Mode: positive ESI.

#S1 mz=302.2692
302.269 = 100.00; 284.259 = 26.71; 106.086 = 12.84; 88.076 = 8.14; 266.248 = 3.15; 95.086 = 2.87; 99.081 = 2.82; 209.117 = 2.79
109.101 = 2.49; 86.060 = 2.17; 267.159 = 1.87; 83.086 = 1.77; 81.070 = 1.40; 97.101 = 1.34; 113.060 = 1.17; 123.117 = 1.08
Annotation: Ion formula C17H36NO3+; adduct and structure open. (p = 1.00). RT = 6.1 min.
Peak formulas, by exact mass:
  81.070: C6H9+
  83.086: C6H11+
  86.060: C4H8NO+
  88.076: C4H10NO+
  95.086: C7H11+
  97.101: C7H13+
  99.081: C6H11O+
  106.086: C4H12NO2+ (loss of C13H24O)
  109.101: C8H13+ (loss of C9H23NO3)
  113.060: C6H9O2+ (loss of C11H27NO)
  123.117: C9H15+ (loss of C8H21NO3)
  266.248: C17H32NO+ (loss of 2 H2O)
  284.259: C17H34NO2+ (loss of H2O)
  302.269: C17H36NO3+ (precursor)

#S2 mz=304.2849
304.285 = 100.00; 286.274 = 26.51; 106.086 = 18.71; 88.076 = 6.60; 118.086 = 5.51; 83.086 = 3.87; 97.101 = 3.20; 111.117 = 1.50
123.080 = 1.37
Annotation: C17H38NO3+; most likely C17H37NO3 as [M+H]+. No structure assigned. Class: Organonitrogen compounds. (p = 0.94). RT = 6.2 min.
Peak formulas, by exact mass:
  83.086: C6H11+
  88.076: C4H10NO+
  97.101: C7H13+
  106.086: C4H12NO2+ (loss of C13H26O)
  111.117: C8H15+ (loss of C9H23NO3)
  118.086: C5H12NO2+ (loss of C12H26O)
  286.274: C17H36NO2+ (loss of H2O)
  304.285: C17H38NO3+ (precursor)
Ranked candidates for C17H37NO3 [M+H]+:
  CCCCCCCCCCCC(O)CN(CCO)CCO (in silico): 14%
  CCCCCCCCCC(O)CCCN(CCO)CCO (in silico): 3%
  not listed: 83%

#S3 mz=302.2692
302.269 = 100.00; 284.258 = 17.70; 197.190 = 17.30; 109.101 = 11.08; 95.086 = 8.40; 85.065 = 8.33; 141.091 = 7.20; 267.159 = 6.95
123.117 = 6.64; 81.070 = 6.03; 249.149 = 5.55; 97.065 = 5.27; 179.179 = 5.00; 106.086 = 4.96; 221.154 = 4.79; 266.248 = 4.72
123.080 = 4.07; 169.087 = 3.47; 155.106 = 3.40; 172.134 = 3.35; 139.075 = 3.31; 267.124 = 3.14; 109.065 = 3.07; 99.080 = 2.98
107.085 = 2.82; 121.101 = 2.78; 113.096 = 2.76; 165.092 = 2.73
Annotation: Ion formula probably C17H36NO3+. (p = 0.79). RT = 6.2 min.
Peak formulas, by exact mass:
  81.070: C6H9+
  85.065: C5H9O+
  95.086: C7H11+
  97.065: C6H9O+
  99.080: C6H11O+
  106.086: C4H12NO2+ (loss of C13H24O)
  107.085: C8H11+ (loss of C9H25NO3)
  109.065: C7H9O+ (loss of C10H27NO2)
  109.101: C8H13+ (loss of C9H23NO3)
  113.096: C7H13O+ (loss of C10H23NO2)
  121.101: C9H13+ (loss of C8H23NO3)
  123.117: C9H15+ (loss of C8H21NO3)
  139.075: C8H11O2+ (loss of C9H25NO)
  141.091: C8H13O2+ (loss of C9H23NO)
  155.106: C9H15O2+ (loss of C8H21NO)
  172.134: C9H18NO2+ (loss of C8H18O)
  197.190: C13H25O+ (loss of C4H11NO2)
  266.248: C17H32NO+ (loss of 2 H2O)
  284.258: C17H34NO2+ (loss of H2O)
  302.269: C17H36NO3+ (precursor)

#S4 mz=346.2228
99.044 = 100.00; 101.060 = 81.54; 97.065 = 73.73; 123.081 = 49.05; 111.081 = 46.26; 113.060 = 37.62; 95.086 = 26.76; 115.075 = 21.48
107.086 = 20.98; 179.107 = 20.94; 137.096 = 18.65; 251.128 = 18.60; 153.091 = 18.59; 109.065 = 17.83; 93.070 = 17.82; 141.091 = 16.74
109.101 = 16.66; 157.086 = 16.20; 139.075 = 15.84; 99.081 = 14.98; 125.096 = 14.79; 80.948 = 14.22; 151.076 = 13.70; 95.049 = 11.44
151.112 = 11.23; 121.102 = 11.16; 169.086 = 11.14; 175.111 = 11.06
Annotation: Ion formula C17H32NO6+; adduct and structure open. (p = 0.96). RT = 6.2 min.
Peak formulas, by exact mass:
  93.070: C7H9+
  95.049: C6H7O+
  95.086: C7H11+
  97.065: C6H9O+
  99.044: C5H7O2+
  99.081: C6H11O+
  101.060: C5H9O2+
  107.086: C8H11+
  109.065: C7H9O+
  109.101: C8H13+
  111.081: C7H11O+
  113.060: C6H9O2+
  115.075: C6H11O2+
  121.102: C9H13+
  125.096: C8H13O+
  137.096: C9H13O+
  139.075: C8H11O2+
  141.091: C8H13O2+
  151.076: C9H11O2+ (loss of C8H21NO4)
  151.112: C10H15O+ (loss of C7H17NO5)
  153.091: C9H13O2+ (loss of C8H19NO4)
  157.086: C8H13O3+ (loss of C9H19NO3)
  169.086: C9H13O3+ (loss of C8H19NO3)
  175.111: C12H15O+ (loss of C5H17NO5)
  179.107: C11H15O2+ (loss of C6H17NO4)
  251.128: C14H19O4+ (loss of C3H13NO2)

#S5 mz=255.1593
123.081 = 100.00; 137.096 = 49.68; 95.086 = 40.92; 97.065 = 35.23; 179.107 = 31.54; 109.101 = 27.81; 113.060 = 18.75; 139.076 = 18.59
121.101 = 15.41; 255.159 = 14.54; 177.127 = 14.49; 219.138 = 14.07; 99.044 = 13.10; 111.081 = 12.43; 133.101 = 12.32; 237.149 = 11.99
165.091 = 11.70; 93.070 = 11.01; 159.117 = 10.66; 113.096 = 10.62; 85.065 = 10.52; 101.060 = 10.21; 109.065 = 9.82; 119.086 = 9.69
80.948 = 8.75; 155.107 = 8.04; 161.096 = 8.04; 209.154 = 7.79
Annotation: Ion formula C14H23O4+; adduct and structure open. (p = 0.99). RT = 6.3 min.
Peak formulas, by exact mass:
  85.065: C5H9O+ (loss of C9H14O3)
  93.070: C7H9+ (loss of C7H14O4)
  95.086: C7H11+ (loss of C7H12O4)
  97.065: C6H9O+ (loss of C8H14O3)
  99.044: C5H7O2+ (loss of C9H16O2)
  101.060: C5H9O2+ (loss of C9H14O2)
  109.065: C7H9O+ (loss of C7H14O3)
  109.101: C8H13+ (loss of C6H10O4)
  111.081: C7H11O+ (loss of C7H12O3)
  113.060: C6H9O2+ (loss of C8H14O2)
  113.096: C7H13O+ (loss of C7H10O3)
  119.086: C9H11+ (loss of C5H12O4)
  121.101: C9H13+ (loss of C5H10O4)
  133.101: C10H13+ (loss of C4H10O4)
  137.096: C9H13O+ (loss of C5H10O3)
  139.076: C8H11O2+ (loss of C6H12O2)
  155.107: C9H15O2+ (loss of C5H8O2)
  159.117: C12H15+ (loss of C2H8O4)
  161.096: C11H13O+ (loss of C3H10O3)
  165.091: C10H13O2+ (loss of C4H10O2)
  177.127: C12H17O+ (loss of C2H6O3)
  179.107: C11H15O2+ (loss of C3H8O2)
  209.154: C13H21O2+ (loss of CH2O2)
  219.138: C14H19O2+ (loss of 2 H2O)
  237.149: C14H21O3+ (loss of H2O)
  255.159: C14H23O4+ (precursor)

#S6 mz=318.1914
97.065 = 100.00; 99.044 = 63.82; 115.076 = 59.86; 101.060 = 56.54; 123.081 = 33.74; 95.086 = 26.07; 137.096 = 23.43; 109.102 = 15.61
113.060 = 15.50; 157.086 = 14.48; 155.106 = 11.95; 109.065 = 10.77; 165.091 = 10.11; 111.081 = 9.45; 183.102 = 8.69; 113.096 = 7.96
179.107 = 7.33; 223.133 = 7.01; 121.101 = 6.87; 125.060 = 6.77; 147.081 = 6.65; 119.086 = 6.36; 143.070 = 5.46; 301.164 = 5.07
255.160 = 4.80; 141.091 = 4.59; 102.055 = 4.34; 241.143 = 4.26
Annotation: Ion formula C15H28NO6+; adduct and structure open. (p = 0.98). RT = 6.3 min.
Peak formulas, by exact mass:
  95.086: C7H11+
  97.065: C6H9O+
  99.044: C5H7O2+
  101.060: C5H9O2+
  109.065: C7H9O+
  109.102: C8H13+
  111.081: C7H11O+
  113.060: C6H9O2+
  113.096: C7H13O+
  115.076: C6H11O2+
  119.086: C9H11+ (loss of C6H17NO6)
  121.101: C9H13+ (loss of C6H15NO6)
  125.060: C7H9O2+ (loss of C8H19NO4)
  137.096: C9H13O+ (loss of C6H15NO5)
  141.091: C8H13O2+ (loss of C7H15NO4)
  143.070: C7H11O3+ (loss of C8H17NO3)
  147.081: C10H11O+ (loss of C5H17NO5)
  155.106: C9H15O2+ (loss of C6H13NO4)
  157.086: C8H13O3+ (loss of C7H15NO3)
  165.091: C10H13O2+ (loss of C5H15NO4)
  183.102: C10H15O3+ (loss of C5H13NO3)
  223.133: C13H19O3+ (loss of C2H9NO3)
  241.143: C13H21O4+ (loss of C2H7NO2)
  255.160: C14H23O4+ (loss of CH5NO2)
  301.164: C15H25O6+ (loss of NH3)

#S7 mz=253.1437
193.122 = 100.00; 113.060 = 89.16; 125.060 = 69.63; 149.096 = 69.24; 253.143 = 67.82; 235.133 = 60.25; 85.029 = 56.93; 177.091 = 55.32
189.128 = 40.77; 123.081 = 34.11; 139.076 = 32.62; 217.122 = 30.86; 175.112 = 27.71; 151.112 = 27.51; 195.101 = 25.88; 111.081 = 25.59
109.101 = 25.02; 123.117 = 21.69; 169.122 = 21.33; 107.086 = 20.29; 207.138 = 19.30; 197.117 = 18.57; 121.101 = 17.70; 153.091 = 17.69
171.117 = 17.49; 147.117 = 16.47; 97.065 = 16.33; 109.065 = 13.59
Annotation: Ion formula C14H21O4+; adduct and structure open. (p = 1.00). RT = 6.3 min.
Peak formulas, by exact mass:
  85.029: C4H5O2+ (loss of C10H16O2)
  97.065: C6H9O+ (loss of C8H12O3)
  107.086: C8H11+ (loss of C6H10O4)
  109.065: C7H9O+ (loss of C7H12O3)
  109.101: C8H13+ (loss of C6H8O4)
  111.081: C7H11O+ (loss of C7H10O3)
  113.060: C6H9O2+ (loss of C8H12O2)
  121.101: C9H13+ (loss of C5H8O4)
  123.117: C9H15+ (loss of C5H6O4)
  125.060: C7H9O2+ (loss of C7H12O2)
  139.076: C8H11O2+ (loss of C6H10O2)
  147.117: C11H15+ (loss of C3H6O4)
  149.096: C10H13O+ (loss of C4H8O3)
  151.112: C10H15O+ (loss of C4H6O3)
  153.091: C9H13O2+ (loss of C5H8O2)
  169.122: C10H17O2+ (loss of C4H4O2)
  171.117: C13H15+ (loss of CH6O4)
  175.112: C12H15O+ (loss of C2H6O3)
  177.091: C11H13O2+ (loss of C3H8O2)
  189.128: C13H17O+ (loss of CH2O2 + H2O)
  193.122: C12H17O2+ (loss of C2H4O2)
  195.101: C11H15O3+ (loss of C3H6O)
  197.117: C11H17O3+ (loss of C3H4O)
  207.138: C13H19O2+ (loss of CH2O2)
  217.122: C14H17O2+ (loss of 2 H2O)
  235.133: C14H19O3+ (loss of H2O)
  253.143: C14H21O4+ (precursor)

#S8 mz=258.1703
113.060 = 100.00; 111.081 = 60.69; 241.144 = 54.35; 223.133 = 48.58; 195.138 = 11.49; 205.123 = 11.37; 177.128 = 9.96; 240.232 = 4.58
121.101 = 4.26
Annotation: Ion formula C13H24NO4+; adduct and structure open. Class: Lactones. (p = 1.00). RT = 6.4 min.
Peak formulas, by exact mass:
  111.081: C7H11O+ (loss of C6H13NO3)
  113.060: C6H9O2+ (loss of C7H15NO2)
  121.101: C9H13+ (loss of C4H11NO4)
  177.128: C12H17O+ (loss of CH7NO3)
  195.138: C12H19O2+ (loss of CH5NO2)
  205.123: C13H17O2+ (loss of 2 H2O + NH3)
  223.133: C13H19O3+ (loss of H2O + NH3)
  241.144: C13H21O4+ (loss of NH3)

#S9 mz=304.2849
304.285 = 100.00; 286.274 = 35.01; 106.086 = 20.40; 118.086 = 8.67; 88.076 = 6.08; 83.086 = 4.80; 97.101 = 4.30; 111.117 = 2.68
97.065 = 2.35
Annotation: C17H38NO3+; most likely C17H37NO3 as [M+H]+. No structure assigned. Class: Organonitrogen compounds. (p = 0.94). RT = 6.5 min.
Peak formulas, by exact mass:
  83.086: C6H11+
  88.076: C4H10NO+
  97.065: C6H9O+
  97.101: C7H13+
  106.086: C4H12NO2+ (loss of C13H26O)
  111.117: C8H15+ (loss of C9H23NO3)
  118.086: C5H12NO2+ (loss of C12H26O)
  286.274: C17H36NO2+ (loss of H2O)
  304.285: C17H38NO3+ (precursor)
Ranked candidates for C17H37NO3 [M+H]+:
  CCCCCCCCCCCC(O)CN(CCO)CCO (in silico): 14%
  CCCCCCCCCC(O)CCCN(CCO)CCO (in silico): 3%
  not listed: 83%

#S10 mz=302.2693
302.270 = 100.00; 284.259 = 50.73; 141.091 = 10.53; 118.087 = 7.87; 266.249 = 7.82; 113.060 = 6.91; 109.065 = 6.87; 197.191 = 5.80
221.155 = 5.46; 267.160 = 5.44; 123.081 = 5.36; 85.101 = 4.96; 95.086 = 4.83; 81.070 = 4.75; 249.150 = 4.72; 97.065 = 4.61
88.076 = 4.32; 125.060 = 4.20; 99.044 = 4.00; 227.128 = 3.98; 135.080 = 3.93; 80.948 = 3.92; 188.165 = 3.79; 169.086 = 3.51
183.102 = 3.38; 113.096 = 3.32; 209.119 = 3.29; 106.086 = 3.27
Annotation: C17H36NO3+; most likely C17H35NO3 as [M+H]+. No structure assigned. (p = 0.83). RT = 6.5 min.
Peak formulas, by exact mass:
  81.070: C6H9+
  85.101: C6H13+
  88.076: C4H10NO+
  95.086: C7H11+
  97.065: C6H9O+
  99.044: C5H7O2+
  106.086: C4H12NO2+ (loss of C13H24O)
  109.065: C7H9O+ (loss of C10H27NO2)
  113.060: C6H9O2+ (loss of C11H27NO)
  113.096: C7H13O+ (loss of C10H23NO2)
  118.087: C5H12NO2+ (loss of C12H24O)
  125.060: C7H9O2+ (loss of C10H27NO)
  135.080: C9H11O+ (loss of C8H25NO2)
  141.091: C8H13O2+ (loss of C9H23NO)
  188.165: C10H22NO2+ (loss of C7H14O)
  197.191: C13H25O+ (loss of C4H11NO2)
  284.259: C17H34NO2+ (loss of H2O)
  302.270: C17H36NO3+ (precursor)

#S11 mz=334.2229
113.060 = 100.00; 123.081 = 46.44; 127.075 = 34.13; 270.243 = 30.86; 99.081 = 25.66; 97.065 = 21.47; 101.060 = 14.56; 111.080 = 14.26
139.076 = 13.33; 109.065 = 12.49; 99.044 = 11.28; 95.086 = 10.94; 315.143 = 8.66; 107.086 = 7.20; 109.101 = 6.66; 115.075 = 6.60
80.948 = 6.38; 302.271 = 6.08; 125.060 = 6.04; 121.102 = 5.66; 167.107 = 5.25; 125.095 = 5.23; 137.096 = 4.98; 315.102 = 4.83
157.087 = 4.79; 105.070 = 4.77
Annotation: C16H32NO6+; most likely C16H28O6 as [M+NH4]+. No structure assigned. (p = 0.97). RT = 6.5 min.
Peak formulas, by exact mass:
  95.086: C7H11+
  97.065: C6H9O+
  99.044: C5H7O2+
  99.081: C6H11O+
  101.060: C5H9O2+
  105.070: C8H9+
  107.086: C8H11+
  109.065: C7H9O+
  109.101: C8H13+
  111.080: C7H11O+
  113.060: C6H9O2+
  115.075: C6H11O2+
  121.102: C9H13+
  125.060: C7H9O2+
  125.095: C8H13O+
  127.075: C7H11O2+
  137.096: C9H13O+ (loss of C7H19NO5)
  139.076: C8H11O2+ (loss of C8H21NO4)
  167.107: C10H15O2+ (loss of C6H17NO4)

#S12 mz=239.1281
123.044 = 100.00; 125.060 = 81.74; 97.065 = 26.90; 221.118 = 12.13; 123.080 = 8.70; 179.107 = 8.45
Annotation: Ion formula C13H19O4+; adduct and structure open. (p = 0.99). RT = 6.6 min.
Peak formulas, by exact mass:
  97.065: C6H9O+ (loss of C7H10O3)
  123.044: C7H7O2+ (loss of C6H12O2)
  125.060: C7H9O2+ (loss of C6H10O2)
  179.107: C11H15O2+ (loss of C2H4O2)
  221.118: C13H17O3+ (loss of H2O)

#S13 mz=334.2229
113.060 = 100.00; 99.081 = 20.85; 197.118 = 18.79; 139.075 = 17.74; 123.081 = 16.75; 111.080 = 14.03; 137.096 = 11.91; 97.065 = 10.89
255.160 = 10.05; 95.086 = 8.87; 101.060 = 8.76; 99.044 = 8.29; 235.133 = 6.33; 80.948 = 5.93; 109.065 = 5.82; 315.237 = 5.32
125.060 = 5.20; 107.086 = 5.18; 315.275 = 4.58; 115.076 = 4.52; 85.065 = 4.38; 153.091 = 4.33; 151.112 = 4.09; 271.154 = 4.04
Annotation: C16H32NO6+; most likely C16H28O6 as [M+NH4]+. No structure assigned. (p = 0.96). RT = 6.6 min.
Peak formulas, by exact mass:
  85.065: C5H9O+
  95.086: C7H11+
  97.065: C6H9O+
  99.044: C5H7O2+
  99.081: C6H11O+
  101.060: C5H9O2+
  107.086: C8H11+
  109.065: C7H9O+
  111.080: C7H11O+
  113.060: C6H9O2+
  115.076: C6H11O2+
  125.060: C7H9O2+
  137.096: C9H13O+ (loss of C7H19NO5)
  139.075: C8H11O2+ (loss of C8H21NO4)
  151.112: C10H15O+ (loss of C6H17NO5)
  153.091: C9H13O2+ (loss of C7H19NO4)
  235.133: C14H19O3+ (loss of C2H13NO3)
  255.160: C14H23O4+ (loss of C2H9NO2)
  271.154: C14H23O5+ (loss of C2H9NO)

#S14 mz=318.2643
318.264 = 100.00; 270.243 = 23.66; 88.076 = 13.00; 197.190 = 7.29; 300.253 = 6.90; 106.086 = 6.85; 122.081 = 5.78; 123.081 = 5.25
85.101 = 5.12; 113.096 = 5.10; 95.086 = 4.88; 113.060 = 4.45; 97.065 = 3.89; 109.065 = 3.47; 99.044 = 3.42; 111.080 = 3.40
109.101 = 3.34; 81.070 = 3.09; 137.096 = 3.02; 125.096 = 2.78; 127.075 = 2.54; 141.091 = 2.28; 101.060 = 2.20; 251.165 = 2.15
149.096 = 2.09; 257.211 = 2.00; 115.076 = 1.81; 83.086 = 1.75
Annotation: Ion formula probably C17H36NO4+. (p = 0.86). RT = 6.7 min.
Peak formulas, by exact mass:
  81.070: C6H9+
  83.086: C6H11+
  85.101: C6H13+
  88.076: C4H10NO+
  95.086: C7H11+
  97.065: C6H9O+
  99.044: C5H7O2+
  101.060: C5H9O2+
  106.086: C4H12NO2+
  109.065: C7H9O+
  109.101: C8H13+
  111.080: C7H11O+
  113.060: C6H9O2+
  113.096: C7H13O+
  115.076: C6H11O2+
  122.081: C4H12NO3+ (loss of C13H24O)
  125.096: C8H13O+ (loss of C9H23NO3)
  127.075: C7H11O2+ (loss of C10H25NO2)
  137.096: C9H13O+ (loss of C8H23NO3)
  141.091: C8H13O2+ (loss of C9H23NO2)
  149.096: C10H13O+ (loss of C7H23NO3)
  197.190: C13H25O+ (loss of C4H11NO3)
  257.211: C15H29O3+ (loss of C2H7NO)
  270.243: C16H32NO2+ (loss of CH4O2)
  300.253: C17H34NO3+ (loss of H2O)
  318.264: C17H36NO4+ (precursor)

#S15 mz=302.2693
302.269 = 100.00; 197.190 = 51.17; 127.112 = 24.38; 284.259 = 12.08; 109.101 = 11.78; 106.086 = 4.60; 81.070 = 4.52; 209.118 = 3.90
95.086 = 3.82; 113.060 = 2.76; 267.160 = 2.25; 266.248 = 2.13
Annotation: Ion formula C17H36NO3+; adduct and structure open. (p = 0.95). RT = 6.7 min.
Peak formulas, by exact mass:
  81.070: C6H9+
  95.086: C7H11+
  106.086: C4H12NO2+ (loss of C13H24O)
  109.101: C8H13+ (loss of C9H23NO3)
  113.060: C6H9O2+ (loss of C11H27NO)
  127.112: C8H15O+ (loss of C9H21NO2)
  197.190: C13H25O+ (loss of C4H11NO2)
  266.248: C17H32NO+ (loss of 2 H2O)
  284.259: C17H34NO2+ (loss of H2O)
  302.269: C17H36NO3+ (precursor)

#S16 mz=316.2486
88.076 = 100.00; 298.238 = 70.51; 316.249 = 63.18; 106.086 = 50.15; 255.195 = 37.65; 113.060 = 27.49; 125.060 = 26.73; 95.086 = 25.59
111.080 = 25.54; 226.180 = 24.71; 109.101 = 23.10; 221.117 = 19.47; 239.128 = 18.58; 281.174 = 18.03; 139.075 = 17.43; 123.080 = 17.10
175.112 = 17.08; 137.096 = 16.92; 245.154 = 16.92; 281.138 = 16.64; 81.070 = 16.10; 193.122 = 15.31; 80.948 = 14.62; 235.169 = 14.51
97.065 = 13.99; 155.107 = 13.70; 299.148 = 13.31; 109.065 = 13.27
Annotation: Ion formula C17H34NO4+; adduct and structure open. (p = 0.97). RT = 6.7 min.
Peak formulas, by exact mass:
  81.070: C6H9+
  88.076: C4H10NO+
  95.086: C7H11+
  97.065: C6H9O+
  106.086: C4H12NO2+
  109.065: C7H9O+
  109.101: C8H13+
  111.080: C7H11O+
  113.060: C6H9O2+
  125.060: C7H9O2+ (loss of C10H25NO2)
  137.096: C9H13O+ (loss of C8H21NO3)
  139.075: C8H11O2+ (loss of C9H23NO2)
  155.107: C9H15O2+ (loss of C8H19NO2)
  226.180: C13H24NO2+ (loss of C4H10O2)
  235.169: C15H23O2+ (loss of C2H11NO2)
  255.195: C15H27O3+ (loss of C2H7NO)
  298.238: C17H32NO3+ (loss of H2O)
  316.249: C17H34NO4+ (precursor)

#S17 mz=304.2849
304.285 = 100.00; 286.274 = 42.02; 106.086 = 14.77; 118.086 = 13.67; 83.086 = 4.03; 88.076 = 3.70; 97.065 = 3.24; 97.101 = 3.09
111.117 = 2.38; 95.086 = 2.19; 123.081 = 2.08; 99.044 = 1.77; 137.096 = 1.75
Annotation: Ion formula C17H38NO3+; adduct and structure open. (p = 0.99). RT = 6.8 min.
Peak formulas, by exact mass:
  83.086: C6H11+
  88.076: C4H10NO+
  95.086: C7H11+
  97.065: C6H9O+
  97.101: C7H13+
  99.044: C5H7O2+
  106.086: C4H12NO2+ (loss of C13H26O)
  111.117: C8H15+ (loss of C9H23NO3)
  118.086: C5H12NO2+ (loss of C12H26O)
  137.096: C9H13O+ (loss of C8H25NO2)
  286.274: C17H36NO2+ (loss of H2O)
  304.285: C17H38NO3+ (precursor)
Ranked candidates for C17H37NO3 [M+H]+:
  CCCCCCCCCCC(O)CCN(CCO)CCO (in silico): 6%
  CCCCCCCCCCCC(O)CN(CCO)CCO (in silico): 6%
  not listed: 88%

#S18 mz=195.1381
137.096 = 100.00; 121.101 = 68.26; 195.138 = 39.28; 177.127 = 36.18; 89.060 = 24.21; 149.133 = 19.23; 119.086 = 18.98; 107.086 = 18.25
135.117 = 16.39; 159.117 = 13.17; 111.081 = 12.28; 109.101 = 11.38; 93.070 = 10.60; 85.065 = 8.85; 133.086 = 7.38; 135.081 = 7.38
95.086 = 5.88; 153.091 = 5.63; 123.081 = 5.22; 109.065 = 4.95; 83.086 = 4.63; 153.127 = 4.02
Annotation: Ion formula C12H19O2+; adduct and structure open. (p = 1.00). RT = 6.8 min.
Peak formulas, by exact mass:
  83.086: C6H11+ (loss of C6H8O2)
  85.065: C5H9O+ (loss of C7H10O)
  93.070: C7H9+ (loss of C5H10O2)
  95.086: C7H11+ (loss of C5H8O2)
  107.086: C8H11+ (loss of C4H8O2)
  109.065: C7H9O+ (loss of C5H10O)
  109.101: C8H13+ (loss of C4H6O2)
  111.081: C7H11O+ (loss of C5H8O)
  119.086: C9H11+ (loss of C3H8O2)
  121.101: C9H13+ (loss of C3H6O2)
  135.081: C9H11O+ (loss of C3H8O)
  135.117: C10H15+ (loss of C2H4O2)
  137.096: C9H13O+ (loss of C3H6O)
  149.133: C11H17+ (loss of CH2O2)
  153.091: C9H13O2+ (loss of C3H6)
  153.127: C10H17O+ (loss of C2H2O)
  159.117: C12H15+ (loss of 2 H2O)
  177.127: C12H17O+ (loss of H2O)
  195.138: C12H19O2+ (precursor)

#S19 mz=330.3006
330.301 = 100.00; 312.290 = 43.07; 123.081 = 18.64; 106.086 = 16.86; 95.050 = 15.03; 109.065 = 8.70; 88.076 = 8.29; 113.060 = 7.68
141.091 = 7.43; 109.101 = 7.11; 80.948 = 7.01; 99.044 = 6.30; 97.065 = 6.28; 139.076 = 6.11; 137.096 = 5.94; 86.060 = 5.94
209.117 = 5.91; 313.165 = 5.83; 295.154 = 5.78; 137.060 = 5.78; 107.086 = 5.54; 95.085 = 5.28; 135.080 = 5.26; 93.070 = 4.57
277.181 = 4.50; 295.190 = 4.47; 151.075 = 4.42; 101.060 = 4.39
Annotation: Ion formula probably C19H40NO3+. (p = 0.87). RT = 6.8 min.
Peak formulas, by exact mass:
  86.060: C4H8NO+
  88.076: C4H10NO+
  93.070: C7H9+
  95.050: C6H7O+
  95.085: C7H11+
  97.065: C6H9O+
  99.044: C5H7O2+
  101.060: C5H9O2+
  106.086: C4H12NO2+
  107.086: C8H11+
  109.065: C7H9O+
  109.101: C8H13+
  113.060: C6H9O2+
  135.080: C9H11O+ (loss of C10H29NO2)
  137.096: C9H13O+ (loss of C10H27NO2)
  139.076: C8H11O2+ (loss of C11H29NO)
  141.091: C8H13O2+ (loss of C11H27NO)
  312.290: C19H38NO2+ (loss of H2O)
  330.301: C19H40NO3+ (precursor)

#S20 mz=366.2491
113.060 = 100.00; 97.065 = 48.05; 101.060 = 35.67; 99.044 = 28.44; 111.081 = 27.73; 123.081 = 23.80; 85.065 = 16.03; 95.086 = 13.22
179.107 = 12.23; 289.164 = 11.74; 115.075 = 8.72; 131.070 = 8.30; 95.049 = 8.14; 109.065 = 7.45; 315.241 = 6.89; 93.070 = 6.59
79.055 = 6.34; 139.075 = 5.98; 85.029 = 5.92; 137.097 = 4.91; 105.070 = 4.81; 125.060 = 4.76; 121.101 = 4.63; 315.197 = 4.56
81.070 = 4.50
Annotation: C17H36NO7+; most likely C17H32O7 as [M+NH4]+. No structure assigned. (p = 0.94). RT = 6.8 min.
Peak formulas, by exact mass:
  79.055: C6H7+
  81.070: C6H9+
  85.029: C4H5O2+
  85.065: C5H9O+
  93.070: C7H9+
  95.049: C6H7O+
  95.086: C7H11+
  97.065: C6H9O+
  99.044: C5H7O2+
  101.060: C5H9O2+
  105.070: C8H9+
  109.065: C7H9O+
  111.081: C7H11O+
  113.060: C6H9O2+
  115.075: C6H11O2+
  121.101: C9H13+
  125.060: C7H9O2+
  131.070: C6H11O3+
  137.097: C9H13O+
  139.075: C8H11O2+
  179.107: C11H15O2+ (loss of C6H21NO5)
  289.164: C14H25O6+ (loss of C3H11NO)

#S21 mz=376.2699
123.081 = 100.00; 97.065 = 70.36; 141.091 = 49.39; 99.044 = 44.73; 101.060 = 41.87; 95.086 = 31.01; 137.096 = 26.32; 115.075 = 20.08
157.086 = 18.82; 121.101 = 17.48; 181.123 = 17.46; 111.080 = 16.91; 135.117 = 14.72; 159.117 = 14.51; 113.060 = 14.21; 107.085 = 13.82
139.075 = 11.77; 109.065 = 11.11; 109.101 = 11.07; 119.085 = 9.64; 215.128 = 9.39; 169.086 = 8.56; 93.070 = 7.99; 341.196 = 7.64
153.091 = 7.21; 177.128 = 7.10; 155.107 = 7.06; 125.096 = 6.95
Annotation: C19H38NO6+; most likely C19H34O6 as [M+NH4]+. No structure assigned. (p = 0.97). RT = 6.8 min.
Peak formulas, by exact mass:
  93.070: C7H9+
  95.086: C7H11+
  97.065: C6H9O+
  99.044: C5H7O2+
  101.060: C5H9O2+
  107.085: C8H11+
  109.065: C7H9O+
  109.101: C8H13+
  111.080: C7H11O+
  113.060: C6H9O2+
  115.075: C6H11O2+
  119.085: C9H11+
  121.101: C9H13+
  125.096: C8H13O+
  135.117: C10H15+
  137.096: C9H13O+
  139.075: C8H11O2+
  141.091: C8H13O2+
  153.091: C9H13O2+
  155.107: C9H15O2+
  157.086: C8H13O3+
  159.117: C12H15+
  169.086: C9H13O3+
  177.128: C12H17O+ (loss of C7H21NO5)
  181.123: C11H17O2+ (loss of C8H21NO4)
  215.128: C11H19O4+ (loss of C8H19NO2)

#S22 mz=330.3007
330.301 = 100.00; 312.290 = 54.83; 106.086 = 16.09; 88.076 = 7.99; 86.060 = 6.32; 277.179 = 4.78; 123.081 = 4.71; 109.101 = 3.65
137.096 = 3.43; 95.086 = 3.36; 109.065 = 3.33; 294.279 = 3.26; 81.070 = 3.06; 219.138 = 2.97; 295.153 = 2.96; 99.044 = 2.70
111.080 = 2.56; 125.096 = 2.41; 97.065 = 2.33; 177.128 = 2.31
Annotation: Ion formula C19H40NO3+; adduct and structure open. (p = 1.00). RT = 6.9 min.
Peak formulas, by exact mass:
  81.070: C6H9+
  95.086: C7H11+
  97.065: C6H9O+
  99.044: C5H7O2+
  109.065: C7H9O+
  109.101: C8H13+
  111.080: C7H11O+
  125.096: C8H13O+
  137.096: C9H13O+ (loss of C10H27NO2)
  177.128: C12H17O+ (loss of C7H23NO2)
  294.279: C19H36NO+ (loss of 2 H2O)
  312.290: C19H38NO2+ (loss of H2O)
  330.301: C19H40NO3+ (precursor)

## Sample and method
Source given for the study: Ocean Environmental Samples
Instrument: Q Exactive
Method: Q Exactive LC-MS
Study: 220420 PlumesBlooms EnvMetabOrbi
